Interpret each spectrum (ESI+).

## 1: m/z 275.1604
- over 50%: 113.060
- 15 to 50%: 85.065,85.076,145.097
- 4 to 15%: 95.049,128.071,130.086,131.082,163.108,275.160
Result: C12H23N2O5+; most likely C12H22N2O5 as [M+H]+. No structure assigned. Estimated probability 0.98. Retention 0.5 min.
Ranked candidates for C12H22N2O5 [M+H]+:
COC(=O)C(N)CCCN(O)C(=O)C=C(C)CCO (in silico): 19%
other: 81%
Fragment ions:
85.065 C5H9O+
85.076 C4H9N2+
95.049 C6H7O+
113.060 C6H9O2+
128.071 C6H10NO2+
130.086 C6H12NO2+
131.082 C5H11N2O2+
145.097 C6H13N2O2+
163.108 C6H15N2O3+
275.160 C12H23N2O5+ (precursor)

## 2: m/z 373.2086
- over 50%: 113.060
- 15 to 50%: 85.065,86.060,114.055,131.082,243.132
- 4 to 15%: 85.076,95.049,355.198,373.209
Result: C16H29N4O6+; most likely C16H28N4O6 as [M+H]+. No structure assigned. Estimated probability 0.90. Retention 0.6 min.
Ranked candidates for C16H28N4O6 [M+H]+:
CC(=CC(=O)N(O)CCCC(N)C(=O)NC1CCCN(O)C1=O)CCO (in silico): 18%
CC(=CC(=O)N(O)CCCC1NC(=O)C(CCCNO)NC1=O)CCO (in silico): 4%
other: 78%
Fragment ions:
85.065 C5H9O+
85.076 C4H9N2+
86.060 C4H8NO+
95.049 C6H7O+
113.060 C6H9O2+
114.055 C5H8NO2+
131.082 C5H11N2O2+
355.198 C16H27N4O5+
373.209 C16H29N4O6+ (precursor)

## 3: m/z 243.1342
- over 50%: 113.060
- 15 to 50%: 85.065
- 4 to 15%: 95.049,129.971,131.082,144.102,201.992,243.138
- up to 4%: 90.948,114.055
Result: The ion is C11H19N2O4+. Estimated probability 0.99. Co-elutes with scan 2, which gives this ion as a fragment: possibly formed in the source. Retention 0.6 min.
Fragment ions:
85.065 C5H9O+
95.049 C6H7O+
113.060 C6H9O2+
131.082 C5H11N2O2+
144.102 C7H14NO2+

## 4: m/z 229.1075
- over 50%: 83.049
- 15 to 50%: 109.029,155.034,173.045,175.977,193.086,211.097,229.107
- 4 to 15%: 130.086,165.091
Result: C11H17O5+; most likely C11H16O5 as [M+H]+. No structure assigned. Estimated probability 0.98. Retention 0.6 min.
Ranked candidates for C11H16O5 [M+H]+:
CC1(C)CC(=O)C2=C(CC(O)C(O)C2O)O1 (in silico): 9%
CC1(C)CC(=O)C2=C(O1)C(O)C(O)C(O)C2 (in silico): 3%
other: 88%
Fragment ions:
83.049 C5H7O+
109.029 C6H5O2+
155.034 C7H7O4+
165.091 C10H13O2+
173.045 C7H9O5+
193.086 C11H13O3+
211.097 C11H15O4+
229.107 C11H17O5+ (precursor)

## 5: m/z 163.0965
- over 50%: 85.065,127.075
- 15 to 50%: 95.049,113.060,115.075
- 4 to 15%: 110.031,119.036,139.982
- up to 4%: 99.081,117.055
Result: C7H15O4+; most likely C7H14O4 as [M+H]+. No structure assigned. Estimated probability 0.98. Retention 0.7 min.
Ranked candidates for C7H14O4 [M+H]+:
methyl 3,5-dihydroxy-3-methylpentanoate, COC(=O)CC(C)(O)CCO (in silico): 12%
other: 88%
Fragment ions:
85.065 C5H9O+
95.049 C6H7O+
113.060 C6H9O2+
115.075 C6H11O2+
127.075 C7H11O2+

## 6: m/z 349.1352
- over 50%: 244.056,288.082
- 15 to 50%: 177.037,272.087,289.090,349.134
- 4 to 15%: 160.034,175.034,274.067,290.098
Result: No annotation. Retention 0.8 min.

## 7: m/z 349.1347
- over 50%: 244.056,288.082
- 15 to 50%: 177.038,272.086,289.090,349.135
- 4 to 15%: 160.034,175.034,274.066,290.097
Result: No confident match or formula. Retention 0.9 min.

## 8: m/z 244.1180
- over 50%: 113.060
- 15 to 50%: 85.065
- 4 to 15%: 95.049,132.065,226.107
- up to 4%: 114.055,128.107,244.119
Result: The ion is C11H18NO5+. Estimated probability 0.97. Retention 1.0 min.
Fragment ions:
85.065 C5H9O+
95.049 C6H7O+
113.060 C6H9O2+
132.065 C5H10NO3+
226.107 C11H16NO4+
244.119 C11H18NO5+ (precursor)

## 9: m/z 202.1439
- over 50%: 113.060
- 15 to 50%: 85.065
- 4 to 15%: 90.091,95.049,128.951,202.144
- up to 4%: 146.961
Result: The ion is C10H20NO3+. Estimated probability 1.00. Retention 1.0 min.
Ranked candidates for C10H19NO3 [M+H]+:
CC(=O)CCCC(=O)OCC(C)(C)N (in silico): 7%
CC(=CC(=O)NCCCCO)CCO (in silico): 4%
other: 89%
Fragment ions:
85.065 C5H9O+
90.091 C4H12NO+
95.049 C6H7O+
113.060 C6H9O2+
202.144 C10H20NO3+ (precursor)

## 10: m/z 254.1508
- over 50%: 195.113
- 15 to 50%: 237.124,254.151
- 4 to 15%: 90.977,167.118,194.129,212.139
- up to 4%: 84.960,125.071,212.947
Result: C12H20N3O3+; most likely C12H19N3O3 as [M+H]+. No structure assigned. Class: Carboxylic acids and derivatives. Estimated probability 0.95. Retention 1.0 min.
Ranked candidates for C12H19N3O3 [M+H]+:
CC(=O)NCCCC1NC(=O)C2CCCN2C1=O (in silico): 22%
other: 78%
Fragment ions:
167.118 C9H15N2O+
194.129 C10H16N3O+
195.113 C10H15N2O2+
212.139 C10H18N3O2+
237.124 C12H17N2O3+
254.151 C12H20N3O3+ (precursor)

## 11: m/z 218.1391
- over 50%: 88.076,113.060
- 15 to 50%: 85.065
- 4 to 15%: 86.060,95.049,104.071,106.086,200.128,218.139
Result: The ion is C10H20NO4+. Estimated probability 1.00. Retention 1.0 min.
Fragment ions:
85.065 C5H9O+
86.060 C4H8NO+
88.076 C4H10NO+
95.049 C6H7O+
104.071 C4H10NO2+
106.086 C4H12NO2+
113.060 C6H9O2+
200.128 C10H18NO3+
218.139 C10H20NO4+ (precursor)

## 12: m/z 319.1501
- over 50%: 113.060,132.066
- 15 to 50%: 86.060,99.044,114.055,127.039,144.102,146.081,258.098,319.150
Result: C13H23N2O7+; most likely C13H22N2O7 as [M+H]+. No structure assigned. Estimated probability 0.73. Retention 1.1 min.
Ranked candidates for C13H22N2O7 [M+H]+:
CC(=CC(=O)N(O)CCCC(C(=O)O)[N+](C)(C)[O-])CC(=O)O (in silico): 18%
other: 82%
Fragment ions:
86.060 C4H8NO+
99.044 C5H7O2+
113.060 C6H9O2+
114.055 C5H8NO2+
127.039 C6H7O3+
132.066 C5H10NO3+
144.102 C7H14NO2+
146.081 C6H12NO3+
258.098 C11H16NO6+
319.150 C13H23N2O7+ (precursor)

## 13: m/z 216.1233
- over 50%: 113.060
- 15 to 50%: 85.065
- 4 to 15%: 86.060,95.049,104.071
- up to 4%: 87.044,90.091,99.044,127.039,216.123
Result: The ion is C10H18NO4+. Estimated probability 1.00. Retention 1.1 min.
Fragment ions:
85.065 C5H9O+
86.060 C4H8NO+
95.049 C6H7O+
104.071 C4H10NO2+
113.060 C6H9O2+
216.123 C10H18NO4+ (precursor)

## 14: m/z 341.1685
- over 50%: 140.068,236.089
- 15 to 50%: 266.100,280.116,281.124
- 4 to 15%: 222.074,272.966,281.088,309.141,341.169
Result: No confident match or formula. Retention 1.1 min.

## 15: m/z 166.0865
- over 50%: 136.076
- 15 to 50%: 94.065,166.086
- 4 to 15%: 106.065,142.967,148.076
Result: The ion is C9H12NO2+. Estimated probability 1.00. Retention 1.1 min.
Fragment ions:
94.065 C6H8N+
106.065 C7H8N+
136.076 C8H10NO+
148.076 C9H10NO+
166.086 C9H12NO2+ (precursor)

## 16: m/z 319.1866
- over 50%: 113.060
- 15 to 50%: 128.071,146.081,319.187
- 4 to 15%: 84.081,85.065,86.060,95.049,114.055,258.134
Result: Ion formula probably C14H27N2O6+. Estimated probability 0.69. Retention 1.2 min.
Fragment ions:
84.081 C5H10N+
85.065 C5H9O+
86.060 C4H8NO+
95.049 C6H7O+
113.060 C6H9O2+
114.055 C5H8NO2+
128.071 C6H10NO2+
146.081 C6H12NO3+
258.134 C12H20NO5+
319.187 C14H27N2O6+ (precursor)

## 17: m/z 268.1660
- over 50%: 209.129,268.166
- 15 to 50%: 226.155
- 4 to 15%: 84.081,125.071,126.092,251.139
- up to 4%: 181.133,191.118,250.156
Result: C13H22N3O3+; most likely C13H21N3O3 as [M+H]+. No structure assigned. Estimated probability 0.95. Retention 1.4 min.
Ranked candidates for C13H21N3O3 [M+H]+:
CC(=O)NCCCCC1NC(=O)C2CCCN2C1=O (in silico): 21%
other: 79%
Fragment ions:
84.081 C5H10N+
125.071 C6H9N2O+
126.092 C7H12NO+
209.129 C11H17N2O2+
226.155 C11H20N3O2+
251.139 C13H19N2O3+
268.166 C13H22N3O3+ (precursor)

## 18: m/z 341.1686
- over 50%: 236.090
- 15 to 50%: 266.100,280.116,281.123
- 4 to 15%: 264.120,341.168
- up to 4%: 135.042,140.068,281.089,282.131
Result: No confident match or formula. Retention 1.4 min.

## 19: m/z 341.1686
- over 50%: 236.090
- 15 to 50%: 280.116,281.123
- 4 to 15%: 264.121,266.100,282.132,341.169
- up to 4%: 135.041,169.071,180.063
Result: Unassigned. Retention 1.5 min.

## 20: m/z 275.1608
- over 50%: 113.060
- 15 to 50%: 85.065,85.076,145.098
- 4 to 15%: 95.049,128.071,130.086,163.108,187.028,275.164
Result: C12H23N2O5+; most likely C12H22N2O5 as [M+H]+. No structure assigned. Class: Carboxylic acids and derivatives. Estimated probability 0.97. Retention 1.5 min.
Ranked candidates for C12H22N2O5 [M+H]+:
COC(=O)C(N)CCCN(O)C(=O)C=C(C)CCO (in silico): 19%
other: 81%
Fragment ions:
85.065 C5H9O+
85.076 C4H9N2+
95.049 C6H7O+
113.060 C6H9O2+
128.071 C6H10NO2+
130.086 C6H12NO2+
145.098 C6H13N2O2+
163.108 C6H15N2O3+
275.164 C12H23N2O5+ (precursor)

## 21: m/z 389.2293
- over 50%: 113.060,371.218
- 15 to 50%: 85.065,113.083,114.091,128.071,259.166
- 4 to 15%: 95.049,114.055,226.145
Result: Ion formula probably C18H33N2O7+. Estimated probability 0.70. Retention 1.5 min.
Fragment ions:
85.065 C5H9O+
95.049 C6H7O+
113.060 C6H9O2+
114.055 C5H8NO2+
114.091 C6H12NO+
128.071 C6H10NO2+
226.145 C12H20NO3+
259.166 C12H23N2O4+
371.218 C18H31N2O6+

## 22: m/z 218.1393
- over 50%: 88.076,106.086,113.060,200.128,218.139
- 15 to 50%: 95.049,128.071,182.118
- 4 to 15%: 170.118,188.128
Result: The ion is C10H20NO4+. Estimated probability 1.00. Retention 1.6 min.
Fragment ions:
88.076 C4H10NO+
95.049 C6H7O+
106.086 C4H12NO2+
113.060 C6H9O2+
128.071 C6H10NO2+
170.118 C9H16NO2+
182.118 C10H16NO2+
188.128 C9H18NO3+
200.128 C10H18NO3+
218.139 C10H20NO4+ (precursor)

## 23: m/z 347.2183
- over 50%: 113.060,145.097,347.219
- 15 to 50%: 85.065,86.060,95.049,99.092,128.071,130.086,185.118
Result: C16H31N2O6+; most likely C16H30N2O6 as [M+H]+. No structure assigned. Class: Carboxylic acids and derivatives. Estimated probability 0.91. Retention 1.6 min.
Fragment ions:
85.065 C5H9O+
86.060 C4H8NO+
95.049 C6H7O+
99.092 C5H11N2+
113.060 C6H9O2+
128.071 C6H10NO2+
130.086 C6H12NO2+
145.097 C6H13N2O2+
185.118 C10H17O3+
347.219 C16H31N2O6+ (precursor)

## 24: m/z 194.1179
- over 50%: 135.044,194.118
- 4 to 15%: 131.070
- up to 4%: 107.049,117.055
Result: The ion is C11H16NO2+. Estimated probability 0.99. Retention 1.6 min.
Fragment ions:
107.049 C7H7O+
135.044 C8H7O2+
194.118 C11H16NO2+ (precursor)

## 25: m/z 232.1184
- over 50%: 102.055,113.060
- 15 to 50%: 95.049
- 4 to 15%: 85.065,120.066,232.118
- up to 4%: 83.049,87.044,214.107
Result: C10H18NO5+; most likely C10H17NO5 as [M+H]+. No structure assigned. Estimated probability 0.92. Retention 1.6 min.
Fragment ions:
85.065 C5H9O+
95.049 C6H7O+
102.055 C4H8NO2+
113.060 C6H9O2+
120.066 C4H10NO3+
232.118 C10H18NO5+ (precursor)

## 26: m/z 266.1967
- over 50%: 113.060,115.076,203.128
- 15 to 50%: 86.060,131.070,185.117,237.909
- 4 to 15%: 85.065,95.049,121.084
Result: Ion formula probably C12H28NO5+. Estimated probability 0.68. Retention 1.6 min.
Fragment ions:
85.065 C5H9O+
95.049 C6H7O+
113.060 C6H9O2+
115.076 C6H11O2+
131.070 C6H11O3+
185.117 C10H17O3+
203.128 C10H19O4+

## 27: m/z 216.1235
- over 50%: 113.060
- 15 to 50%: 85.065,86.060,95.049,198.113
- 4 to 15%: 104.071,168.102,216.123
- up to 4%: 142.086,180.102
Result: C10H18NO4+; most likely C10H17NO4 as [M+H]+. No structure assigned. Estimated probability 0.98. Retention 1.6 min.
Ranked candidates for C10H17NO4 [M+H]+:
Fuscoatramide, CC(=CC(=O)NCCCC(=O)O)CCO: 48%
CC(=O)CCCC(=O)NCCCC(=O)O (in silico): 4%
other: 48%
Fragment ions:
85.065 C5H9O+
86.060 C4H8NO+
95.049 C6H7O+
104.071 C4H10NO2+
113.060 C6H9O2+
168.102 C9H14NO2+
198.113 C10H16NO3+
216.123 C10H18NO4+ (precursor)

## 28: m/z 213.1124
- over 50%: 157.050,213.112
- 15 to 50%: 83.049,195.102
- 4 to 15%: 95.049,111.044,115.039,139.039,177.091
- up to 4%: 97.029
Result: The ion is C11H17O4+. Estimated probability 1.00. Retention 1.6 min.
Fragment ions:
83.049 C5H7O+
95.049 C6H7O+
111.044 C6H7O2+
115.039 C5H7O3+
139.039 C7H7O3+
157.050 C7H9O4+
177.091 C11H13O2+
195.102 C11H15O3+
213.112 C11H17O4+ (precursor)

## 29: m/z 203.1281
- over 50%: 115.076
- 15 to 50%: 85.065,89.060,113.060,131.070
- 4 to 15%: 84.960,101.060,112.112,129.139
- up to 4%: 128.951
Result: The ion is C10H19O4+. Estimated probability 1.00. Retention 1.6 min.
Fragment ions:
85.065 C5H9O+
89.060 C4H9O2+
101.060 C5H9O2+
113.060 C6H9O2+
115.076 C6H11O2+
131.070 C6H11O3+

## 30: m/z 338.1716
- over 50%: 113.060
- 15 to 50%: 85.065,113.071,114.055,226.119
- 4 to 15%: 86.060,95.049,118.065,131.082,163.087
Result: Ion formula probably C16H24N3O5+. Estimated probability 0.76. Retention 1.7 min.
Fragment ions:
85.065 C5H9O+
86.060 C4H8NO+
95.049 C6H7O+
113.060 C6H9O2+
113.071 C5H9N2O+
114.055 C5H8NO2+
118.065 C8H8N+
131.082 C5H11N2O2+
163.087 C9H11N2O+
226.119 C10H16N3O3+

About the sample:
Organism or sample type: Eutypa lata
Mass spectrometer: Q Exactive
Preparation in this study: Fungal culture extracts analysed by LC-MS on a Q Exactive.
Study design: Untargeted metabolomics of Eutypa lata fungal culture extracts, examining siderophore production with and without added iron. Design compares cultures grown with iron addition to those without.
Extract: culture extract
Data set: Fungal siderophores with iron-addition
